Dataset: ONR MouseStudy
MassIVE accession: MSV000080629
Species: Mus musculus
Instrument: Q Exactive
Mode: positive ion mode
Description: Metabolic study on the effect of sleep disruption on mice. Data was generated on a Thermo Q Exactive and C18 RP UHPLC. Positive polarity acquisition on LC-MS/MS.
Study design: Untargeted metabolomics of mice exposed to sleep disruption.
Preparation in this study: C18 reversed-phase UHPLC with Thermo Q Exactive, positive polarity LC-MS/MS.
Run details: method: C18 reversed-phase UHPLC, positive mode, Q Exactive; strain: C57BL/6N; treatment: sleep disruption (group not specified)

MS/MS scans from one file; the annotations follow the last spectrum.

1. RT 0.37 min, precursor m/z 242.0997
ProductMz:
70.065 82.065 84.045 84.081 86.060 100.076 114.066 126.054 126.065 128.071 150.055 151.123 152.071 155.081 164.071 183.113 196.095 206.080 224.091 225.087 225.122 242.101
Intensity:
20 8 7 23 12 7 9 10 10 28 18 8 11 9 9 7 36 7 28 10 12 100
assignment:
[C4H8N+] [C5H8N+] [C4H6NO+] [C5H10N+] [C4H8NO+] [C5H10NO+] - [C6H8NO2+] - [C6H10NO2+] [C8H8NO2+ (CH9NaO3 lost)] - [C8H10NO2+ (CH7NaO3 lost)] - [C9H10NO2+ (H7NaO3 lost)] - [C8H15NNaO3+ (CH2O2 lost)] - - - - [C9H17NNaO5+ (precursor)]
2. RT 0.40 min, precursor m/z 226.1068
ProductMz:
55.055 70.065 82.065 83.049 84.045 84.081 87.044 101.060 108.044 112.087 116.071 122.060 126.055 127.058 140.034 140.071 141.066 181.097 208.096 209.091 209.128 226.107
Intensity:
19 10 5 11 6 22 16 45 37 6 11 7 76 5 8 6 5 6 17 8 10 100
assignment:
[C4H7+] [C4H8N+] [C5H8N+] [C5H7O+] [C4H6NO+] [C5H10N+] [C4H7O2+] [C5H9O2+] [C6H6NO+] - [C5H10NO2+] [C7H8NO+] [C6H8NO2+] - [C6H6NO3+ (C5H10O lost)] [C7H10NO2+ (C4H6O2 lost)] - - [C11H14NO3+ (H2O lost)] - - [C11H16NO4+ (precursor)]
3. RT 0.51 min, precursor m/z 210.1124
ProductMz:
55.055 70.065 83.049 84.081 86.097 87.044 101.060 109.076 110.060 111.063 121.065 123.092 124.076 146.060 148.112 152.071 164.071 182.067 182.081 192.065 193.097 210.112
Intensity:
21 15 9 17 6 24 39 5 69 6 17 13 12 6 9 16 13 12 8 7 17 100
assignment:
[C4H7+] [C4H8N+] [C5H7O+] [C5H10N+] [C5H12N+] [C4H7O2+] [C5H9O2+] - [C6H8NO+] - [C8H9O+ (C3H7NO2 lost)] - [C7H10NO+ (C4H6O2 lost)] [C9H8NO+ (C2H8O2 lost)] [C10H14N+ (CH2O3 lost)] [C8H10NO2+ (C3H6O lost)] [C9H10NO2+ (C2H6O lost)] - [C9H12NO3+ (C2H4 lost)] - - [C11H16NO3+ (precursor)]
4. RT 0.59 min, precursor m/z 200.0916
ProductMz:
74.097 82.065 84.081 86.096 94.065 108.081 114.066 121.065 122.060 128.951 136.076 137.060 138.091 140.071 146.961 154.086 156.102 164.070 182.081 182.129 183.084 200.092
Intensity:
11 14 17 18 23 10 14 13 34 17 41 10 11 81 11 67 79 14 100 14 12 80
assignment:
- [C5H8N+] [C5H10N+] [C5H12N+] [C6H8N+] [C7H10N+ (C2H4O4 lost)] - [C8H9O+ (CH5NO3 lost)] [C7H8NO+ (C2H6O3 lost)] - [C8H10NO+ (CH2O2 + H2O lost)] [C8H9O2+ (CH5NO2 lost)] [C8H12NO+ (CH2O3 lost)] [C7H10NO2+ (C2H4O2 lost)] - [C8H12NO2+ (CH2O2 lost)] [C8H14NO2+ (CO2 lost)] [C9H10NO2+ (2 H2O lost)] [C9H12NO3+ (H2O lost)] - - [C9H14NO4+ (precursor)]
5. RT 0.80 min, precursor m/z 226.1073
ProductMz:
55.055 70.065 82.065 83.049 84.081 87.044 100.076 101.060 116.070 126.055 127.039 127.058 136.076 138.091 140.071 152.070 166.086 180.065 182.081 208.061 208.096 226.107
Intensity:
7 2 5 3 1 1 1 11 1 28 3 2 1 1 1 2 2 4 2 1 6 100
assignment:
[C4H7+] [C4H8N+] [C5H8N+] [C5H7O+] [C5H10N+] - [C5H10NO+] [C5H9O2+] - [C6H8NO2+] [C6H7O3+ (C5H9NO lost)] - [C8H10NO+ (C3H6O3 lost)] - [C7H10NO2+ (C4H6O2 lost)] [C8H10NO2+ (C3H6O2 lost)] [C9H12NO2+ (C2H4O2 lost)] [C9H10NO3+ (C2H6O lost)] [C9H12NO3+ (C2H4O lost)] - [C11H14NO3+ (H2O lost)] [C11H16NO4+ (precursor)]
6. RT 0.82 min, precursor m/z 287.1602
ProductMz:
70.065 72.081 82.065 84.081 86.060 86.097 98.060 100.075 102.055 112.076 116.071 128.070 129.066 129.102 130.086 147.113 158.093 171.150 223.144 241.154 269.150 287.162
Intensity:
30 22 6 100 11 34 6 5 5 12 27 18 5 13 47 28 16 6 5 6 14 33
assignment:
[C4H8N+] [C4H10N+] [C5H8N+] [C5H10N+] [C4H8NO+] [C5H12N+] [C5H8NO+] [C5H10NO+] [C4H8NO2+] [C6H10NO+] [C5H10NO2+] [C6H10NO2+] [C5H9N2O2+] [C6H13N2O+] [C6H12NO2+] [C6H15N2O2+] - [C9H19N2O+] [C12H19N2O2+ (CH2O2 + H2O lost)] [C12H21N2O3+ (CH2O2 lost)] [C13H21N2O4+ (H2O lost)] [C13H23N2O5+ (precursor)]
7. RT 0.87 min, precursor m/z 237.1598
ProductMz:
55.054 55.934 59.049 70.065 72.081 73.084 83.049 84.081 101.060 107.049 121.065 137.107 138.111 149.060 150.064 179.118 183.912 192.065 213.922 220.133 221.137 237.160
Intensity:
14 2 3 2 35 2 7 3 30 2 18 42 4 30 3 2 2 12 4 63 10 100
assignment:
[C4H7+] - [C3H7O+] - [C4H10N+] - [C5H7O+] [C5H10N+] [C5H9O2+] - [C8H9O+] [C8H13N2+] - [C9H9O2+ (C4H12N2 lost)] - - - - - [C13H18NO2+ (NH3 lost)] - [C13H21N2O2+ (precursor)]
8. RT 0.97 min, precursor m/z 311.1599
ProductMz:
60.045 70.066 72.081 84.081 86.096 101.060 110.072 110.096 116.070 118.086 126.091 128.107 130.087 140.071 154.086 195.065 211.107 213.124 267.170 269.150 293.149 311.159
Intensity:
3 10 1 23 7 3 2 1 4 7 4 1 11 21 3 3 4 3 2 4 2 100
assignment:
[C2H6NO+] [C4H8N+] [C4H10N+] [C5H10N+] [C5H12N+] [C5H9O2+] - [C7H12N+] [C5H10NO2+] [C5H12NO2+] [C7H12NO+] [C7H14NO+] [C6H12NO2+] [C7H10NO2+] [C8H12NO2+] [C10H11O4+] [C10H15N2O3+] [C10H17N2O3+ (C5H6O2 lost)] [C14H23N2O3+ (CO2 lost)] [C13H21N2O4+ (C2H2O lost)] [C15H21N2O4+ (H2O lost)] [C15H23N2O5+ (precursor)]
9. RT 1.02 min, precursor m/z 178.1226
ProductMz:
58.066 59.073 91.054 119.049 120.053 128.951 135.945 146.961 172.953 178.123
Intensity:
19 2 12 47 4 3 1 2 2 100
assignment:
[C3H8N+] - [C7H7+ (C4H9NO lost)] [C8H7O+ (C3H9N lost)] - - - - - [C11H16NO+ (precursor)]
10. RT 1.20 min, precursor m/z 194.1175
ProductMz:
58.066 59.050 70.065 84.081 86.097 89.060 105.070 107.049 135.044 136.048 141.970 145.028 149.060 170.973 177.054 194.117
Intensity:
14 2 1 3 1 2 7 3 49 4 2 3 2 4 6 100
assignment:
[C3H8N+] [C3H7O+] - [C5H10N+] - - [C8H9+ (C3H7NO2 lost)] [C7H7O+ (C4H9NO lost)] [C8H7O2+ (C3H9N lost)] - - - [C9H9O2+ (C2H7N lost)] - - [C11H16NO2+ (precursor)]
11. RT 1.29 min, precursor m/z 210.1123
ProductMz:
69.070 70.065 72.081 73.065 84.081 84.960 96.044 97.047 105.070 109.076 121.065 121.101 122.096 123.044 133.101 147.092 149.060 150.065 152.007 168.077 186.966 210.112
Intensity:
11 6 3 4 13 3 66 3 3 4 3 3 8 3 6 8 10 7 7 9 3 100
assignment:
[C5H9+] [C4H8N+] [C4H10N+] [C4H9O+] [C5H10N+] - [C5H6NO+] - [C8H9+] - [C8H9O+ (C3H7NO2 lost)] - [C8H12N+ (C3H4O3 lost)] [C7H7O2+ (C4H9NO lost)] - - [C9H9O2+ (C2H7NO lost)] - - - - [C11H16NO3+ (precursor)]
12. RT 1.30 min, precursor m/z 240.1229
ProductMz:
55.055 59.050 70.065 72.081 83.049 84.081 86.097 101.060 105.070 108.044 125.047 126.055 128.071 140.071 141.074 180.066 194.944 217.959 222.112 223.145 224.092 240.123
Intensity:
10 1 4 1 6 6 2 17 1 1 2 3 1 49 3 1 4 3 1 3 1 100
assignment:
[C4H7+] - [C4H8N+] - [C5H7O+] [C5H10N+] - [C5H9O2+] - - - [C6H8NO2+] - [C7H10NO2+] - - - - - - - [C12H18NO4+ (precursor)]
13. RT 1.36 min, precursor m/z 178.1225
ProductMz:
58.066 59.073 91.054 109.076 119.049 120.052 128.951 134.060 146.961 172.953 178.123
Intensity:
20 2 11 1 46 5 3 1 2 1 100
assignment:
[C3H8N+] - [C7H7+ (C4H9NO lost)] - [C8H7O+ (C3H9N lost)] - - - - - [C11H16NO+ (precursor)]
14. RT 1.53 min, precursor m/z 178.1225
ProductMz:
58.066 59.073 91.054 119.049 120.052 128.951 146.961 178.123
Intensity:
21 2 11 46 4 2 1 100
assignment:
[C3H8N+] - [C7H7+ (C4H9NO lost)] [C8H7O+ (C3H9N lost)] - - - [C11H16NO+ (precursor)]
15. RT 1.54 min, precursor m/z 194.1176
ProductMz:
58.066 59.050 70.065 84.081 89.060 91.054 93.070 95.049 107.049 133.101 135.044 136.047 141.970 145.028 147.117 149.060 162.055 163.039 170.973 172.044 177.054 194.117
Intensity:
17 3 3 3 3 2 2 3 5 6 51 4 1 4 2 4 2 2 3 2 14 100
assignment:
[C3H8N+] [C3H7O+] [C4H8N+] [C5H10N+] - [C7H7+] - [C6H7O+ (C5H9NO lost)] [C7H7O+ (C4H9NO lost)] - [C8H7O2+ (C3H9N lost)] - - - - [C9H9O2+ (C2H7N lost)] - - - - - [C11H16NO2+ (precursor)]
16. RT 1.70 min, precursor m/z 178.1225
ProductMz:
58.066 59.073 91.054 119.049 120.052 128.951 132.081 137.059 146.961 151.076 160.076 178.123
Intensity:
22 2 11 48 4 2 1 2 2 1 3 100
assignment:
[C3H8N+] - [C7H7+ (C4H9NO lost)] [C8H7O+ (C3H9N lost)] - - - - - - - [C11H16NO+ (precursor)]
17. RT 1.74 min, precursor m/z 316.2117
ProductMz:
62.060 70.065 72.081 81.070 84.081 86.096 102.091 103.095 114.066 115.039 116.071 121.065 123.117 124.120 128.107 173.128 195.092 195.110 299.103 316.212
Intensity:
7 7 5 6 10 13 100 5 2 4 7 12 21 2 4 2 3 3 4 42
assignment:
[C2H8NO+] [C4H8N+] [C4H10N+] [C6H9+] [C5H10N+] [C5H12N+] [C5H12NO+] - - - [C5H10NO2+] [C8H9O+] [C9H15+] - [C7H14NO+] - - - - [C16H30NO5+ (precursor)]
18. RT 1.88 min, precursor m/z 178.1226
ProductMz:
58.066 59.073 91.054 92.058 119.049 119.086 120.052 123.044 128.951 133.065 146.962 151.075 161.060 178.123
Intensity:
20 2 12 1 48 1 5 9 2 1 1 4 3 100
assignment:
[C3H8N+] - [C7H7+ (C4H9NO lost)] - [C8H7O+ (C3H9N lost)] - - - - - - - - [C11H16NO+ (precursor)]
19. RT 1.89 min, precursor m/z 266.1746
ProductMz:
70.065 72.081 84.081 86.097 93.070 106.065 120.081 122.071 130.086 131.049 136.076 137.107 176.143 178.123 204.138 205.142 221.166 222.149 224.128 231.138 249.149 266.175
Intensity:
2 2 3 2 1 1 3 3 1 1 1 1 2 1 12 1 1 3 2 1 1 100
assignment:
[C4H8N+] [C4H10N+] [C5H10N+] [C5H12N+] [C7H9+] [C7H8N+] [C8H10N+] - [C6H12NO2+] [C9H7O+] [C8H10NO+] - [C12H18N+ (C3H6O3 lost)] [C11H16NO+ (C4H8O2 lost)] [C13H18NO+ (C2H6O2 lost)] - - [C13H20NO2+ (C2H4O lost)] [C12H18NO3+ (C3H6 lost)] [C15H19O2+ (H2O + NH3 lost)] [C15H21O3+ (NH3 lost)] [C15H24NO3+ (precursor)]
20. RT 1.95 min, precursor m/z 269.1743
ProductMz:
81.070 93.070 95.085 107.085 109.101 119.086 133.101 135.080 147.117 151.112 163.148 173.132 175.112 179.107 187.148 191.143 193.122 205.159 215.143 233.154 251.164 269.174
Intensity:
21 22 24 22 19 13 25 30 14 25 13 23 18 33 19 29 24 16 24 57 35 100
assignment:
[C6H9+] [C7H9+] [C7H11+] [C8H11+] [C8H13+] [C9H11+] - [C9H11O+] [C11H15+] [C10H15O+] [C12H19+] [C13H17+ (C2H8O4 lost)] [C12H15O+ (C3H10O3 lost)] - [C14H19+ (CH6O4 lost)] [C13H19O+ (C2H6O3 lost)] [C12H17O2+ (C3H8O2 lost)] [C14H21O+ (CH2O2 + H2O lost)] [C15H19O+ (3 H2O lost)] [C15H21O2+ (2 H2O lost)] [C15H23O3+ (H2O lost)] [C15H25O4+ (precursor)]
21. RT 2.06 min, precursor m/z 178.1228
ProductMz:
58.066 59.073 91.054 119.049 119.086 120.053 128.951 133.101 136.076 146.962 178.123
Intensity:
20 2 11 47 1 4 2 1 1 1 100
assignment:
[C3H8N+] - [C7H7+ (C4H9NO lost)] [C8H7O+ (C3H9N lost)] - - - - - - [C11H16NO+ (precursor)]
22. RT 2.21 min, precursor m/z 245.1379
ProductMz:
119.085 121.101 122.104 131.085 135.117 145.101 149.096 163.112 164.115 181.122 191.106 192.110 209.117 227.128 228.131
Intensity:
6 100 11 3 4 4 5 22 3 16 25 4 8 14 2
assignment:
[C9H11+] - - - [C10H15+] - [C10H13O+ (C2H8O4 lost)] [C11H15O+ (CH6O4 lost)] - [C11H17O2+ (CH2O2 + H2O lost)] [C12H15O2+ (3 H2O lost)] - [C12H17O3+ (2 H2O lost)] [C12H19O4+ (H2O lost)] -
23. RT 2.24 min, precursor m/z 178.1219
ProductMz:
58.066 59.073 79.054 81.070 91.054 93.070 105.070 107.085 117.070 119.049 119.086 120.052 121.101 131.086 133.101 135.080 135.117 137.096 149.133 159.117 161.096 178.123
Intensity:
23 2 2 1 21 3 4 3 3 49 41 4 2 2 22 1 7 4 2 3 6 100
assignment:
[C3H8N+] - [C6H7+ (C5H9NO lost)] - [C7H7+ (C4H9NO lost)] [C7H9+ (C4H7NO lost)] [C8H9+ (C3H7NO lost)] [C8H11+ (C3H5NO lost)] [C9H9+ (C2H7NO lost)] [C8H7O+ (C3H9N lost)] [C9H11+ (C2H5NO lost)] - - - - - [C10H15+ (HNCO lost)] [C9H13O+ (C2H3N lost)] - - [C11H13O+ (NH3 lost)] [C11H16NO+ (precursor)]
24. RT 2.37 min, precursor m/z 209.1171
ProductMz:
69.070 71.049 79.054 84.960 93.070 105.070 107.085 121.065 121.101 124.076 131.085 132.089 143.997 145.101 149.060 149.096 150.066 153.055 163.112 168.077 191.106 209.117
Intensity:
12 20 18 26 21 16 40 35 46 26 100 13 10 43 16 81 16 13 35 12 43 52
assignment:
[C5H9+] [C4H7O+] [C6H7+] - [C7H9+] [C8H9+] [C8H11+] [C8H9O+ (C4H8O2 lost)] - - [C10H11+ (C2H6O3 lost)] - - [C11H13+ (CH2O2 + H2O lost)] [C9H9O2+ (C3H8O lost)] [C10H13O+ (C2H4O2 lost)] - [C8H9O3+ (C4H8 lost)] [C11H15O+ (CH2O2 lost)] [C9H12O3+•] [C12H15O2+ (H2O lost)] [C12H17O3+ (precursor)]
25. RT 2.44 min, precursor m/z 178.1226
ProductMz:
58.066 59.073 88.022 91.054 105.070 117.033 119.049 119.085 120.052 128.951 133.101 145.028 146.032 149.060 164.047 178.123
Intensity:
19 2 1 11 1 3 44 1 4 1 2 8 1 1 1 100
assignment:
[C3H8N+] - - [C7H7+ (C4H9NO lost)] - - [C8H7O+ (C3H9N lost)] - - - - - - - - [C11H16NO+ (precursor)]

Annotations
1 (242.0997): The ion is C9H17NNaO5+. Another ion of the same compound would help confirm this.
2 (226.1068): Likely formula C11H15NO4 ([M+H]+, ion C11H16NO4+). Confidence 0.75.
Ranked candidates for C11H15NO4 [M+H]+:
  5-(3-hydroxy-2-methyl-4-oxo-1-pyridinyl)pentanoic acid, Cc1c(O)c(=O)ccn1CCCCC(=O)O, p=23%
  other, p=77%
3 (210.1124): The ion is C11H16NO3+.
Ranked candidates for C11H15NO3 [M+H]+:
  5-(4-methyl-2-oxo-1-pyridinyl)pentanoic acid, Cc1ccn(CCCCC(=O)O)c(=O)c1, p=6%
  5-(3-methyl-2-oxo-1-pyridinyl)pentanoic acid, Cc1cccn(CCCCC(=O)O)c1=O, p=4%
  other, p=90%
4 (200.0916): The ion is C9H14NO4+. Confidence 1.00.
5 (226.1073): The ion is C11H16NO4+. Confidence 1.00.
6 (287.1602): Likely formula C13H22N2O5 ([M+H]+, ion C13H23N2O5+). Class: Carboxylic acids and derivatives.
7 (237.1598): Likely formula C13H20N2O2 ([M+H]+, ion C13H21N2O2+).
Ranked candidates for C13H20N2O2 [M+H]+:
  N-(4-aminobutyl)-3-(4-hydroxyphenyl)propanimidic acid, NCCCCNC(=O)CCc1ccc(O)cc1, p=23%
  N-(4-aminobutyl)-3-(2-hydroxyphenyl)propanamide, NCCCCNC(=O)CCc1ccccc1O, p=12%
  other, p=65%
8 (311.1599): Ion formula probably C15H23N2O5+.
9 (178.1226): The ion is C11H16NO+. Class: Benzene and substituted derivatives.
Ranked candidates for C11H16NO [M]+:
  (3-formylphenyl)methyl-trimethylazanium, C[N+](C)(C)Cc1cccc(C=O)c1, p=34%
  (2-formylphenyl)methyl-trimethylazanium, C[N+](C)(C)Cc1ccccc1C=O, p=27%
  trimethyl(phenacyl)azanium, C[N+](C)(C)CC(=O)c1ccccc1, p=16%
  (4-formylphenyl)methyl-trimethylazanium, C[N+](C)(C)Cc1ccc(C=O)cc1, p=4%
  other, p=19%
10 (194.1175): The ion is C11H16NO2+. Confidence 1.00.
Ranked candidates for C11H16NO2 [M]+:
  (4-carboxyphenyl)methyl-trimethylazanium, C[N+](C)(C)Cc1ccc(C(=O)O)cc1, p=15%
  other, p=85%
11 (210.1123): The ion is C11H16NO3+. Confidence 0.99.
12 (240.1229): The ion is C12H18NO4+.
Ranked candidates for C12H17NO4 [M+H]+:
  CCc1c(O)c(=O)ccn1CCCCC(=O)O (in silico), p=17%
  other, p=83%
13 (178.1225): The ion is C11H16NO+. Class: Benzene and substituted derivatives.
Ranked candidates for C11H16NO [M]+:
  (3-formylphenyl)methyl-trimethylazanium, C[N+](C)(C)Cc1cccc(C=O)c1, p=34%
  (2-formylphenyl)methyl-trimethylazanium, C[N+](C)(C)Cc1ccccc1C=O, p=27%
  trimethyl(phenacyl)azanium, C[N+](C)(C)CC(=O)c1ccccc1, p=16%
  (4-formylphenyl)methyl-trimethylazanium, C[N+](C)(C)Cc1ccc(C=O)cc1, p=4%
  other, p=19%
14 (178.1225): The ion is C11H16NO+. Class: Benzene and substituted derivatives.
Ranked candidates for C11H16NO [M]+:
  (3-formylphenyl)methyl-trimethylazanium, C[N+](C)(C)Cc1cccc(C=O)c1, p=34%
  (2-formylphenyl)methyl-trimethylazanium, C[N+](C)(C)Cc1ccccc1C=O, p=27%
  trimethyl(phenacyl)azanium, C[N+](C)(C)CC(=O)c1ccccc1, p=16%
  (4-formylphenyl)methyl-trimethylazanium, C[N+](C)(C)Cc1ccc(C=O)cc1, p=4%
  other, p=19%
15 (194.1176): The ion is C11H16NO2+.
Ranked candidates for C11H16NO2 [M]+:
  (4-carboxyphenyl)methyl-trimethylazanium, C[N+](C)(C)Cc1ccc(C(=O)O)cc1, p=15%
  other, p=85%
16 (178.1225): The ion is C11H16NO+. Class: Benzene and substituted derivatives.
Ranked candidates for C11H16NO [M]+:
  (3-formylphenyl)methyl-trimethylazanium, C[N+](C)(C)Cc1cccc(C=O)c1, p=34%
  (2-formylphenyl)methyl-trimethylazanium, C[N+](C)(C)Cc1ccccc1C=O, p=27%
  trimethyl(phenacyl)azanium, C[N+](C)(C)CC(=O)c1ccccc1, p=16%
  (4-formylphenyl)methyl-trimethylazanium, C[N+](C)(C)Cc1ccc(C=O)cc1, p=4%
  other, p=19%
17 (316.2117): Likely formula C16H29NO5 ([M+H]+, ion C16H30NO5+). Class: Fatty Acyls.
Ranked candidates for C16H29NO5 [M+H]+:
  COC(=O)CCC(=O)OCCN1C(C)(C)CC(O)CC1(C)C, p=10%
  CC1(C)CC(OC(=O)CCCC(=O)O)CC(C)(C)N1CCO (in silico), p=4%
  COC(=O)CCC(=O)OC1CC(C)(C)N(CCO)C(C)(C)C1 (in silico), p=4%
  other, p=82%
18 (178.1226): The ion is C11H16NO+.
Ranked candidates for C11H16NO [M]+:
  (3-formylphenyl)methyl-trimethylazanium, C[N+](C)(C)Cc1cccc(C=O)c1, p=34%
  (2-formylphenyl)methyl-trimethylazanium, C[N+](C)(C)Cc1ccccc1C=O, p=27%
  trimethyl(phenacyl)azanium, C[N+](C)(C)CC(=O)c1ccccc1, p=16%
  (4-formylphenyl)methyl-trimethylazanium, C[N+](C)(C)Cc1ccc(C=O)cc1, p=4%
  other, p=19%
19 (266.1746): The ion is C15H24NO3+. Confidence 0.99.
20 (269.1743): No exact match. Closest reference: Dihydroartemisinin, CC1CCC2C(C)C(O)OC3OC4(C)CCC1C32OO4 ([M+H-H2O]+ 267.1591), shifted by +2.0157 (+H2). 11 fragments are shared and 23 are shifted. That gives C15H25O4+. Treat the relationship as a lead only.
21 (178.1228): The ion is C11H16NO+. Class: Benzene and substituted derivatives. Confidence 1.00.
Ranked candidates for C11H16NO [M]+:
  (3-formylphenyl)methyl-trimethylazanium, C[N+](C)(C)Cc1cccc(C=O)c1, p=34%
  (2-formylphenyl)methyl-trimethylazanium, C[N+](C)(C)Cc1ccccc1C=O, p=27%
  trimethyl(phenacyl)azanium, C[N+](C)(C)CC(=O)c1ccccc1, p=16%
  (4-formylphenyl)methyl-trimethylazanium, C[N+](C)(C)Cc1ccc(C=O)cc1, p=4%
  other, p=19%
22 (245.1379): Likely formula C12H20O5 ([M+H]+, ion C12H21O5+). Confidence 0.99.
23 (178.1219): The ion is C11H16NO+. Confidence 1.00.
Ranked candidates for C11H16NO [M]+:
  (3-formylphenyl)methyl-trimethylazanium, C[N+](C)(C)Cc1cccc(C=O)c1, p=8%
  (2-formylphenyl)methyl-trimethylazanium, C[N+](C)(C)Cc1ccccc1C=O, p=5%
  other, p=87%
24 (209.1171): The ion is C12H17O3+. Confidence 1.00.
25 (178.1226): The ion is C11H16NO+. Confidence 1.00.
Ranked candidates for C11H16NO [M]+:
  (3-formylphenyl)methyl-trimethylazanium, C[N+](C)(C)Cc1cccc(C=O)c1, p=34%
  (2-formylphenyl)methyl-trimethylazanium, C[N+](C)(C)Cc1ccccc1C=O, p=27%
  trimethyl(phenacyl)azanium, C[N+](C)(C)CC(=O)c1ccccc1, p=16%
  (4-formylphenyl)methyl-trimethylazanium, C[N+](C)(C)Cc1ccc(C=O)cc1, p=4%
  other, p=19%
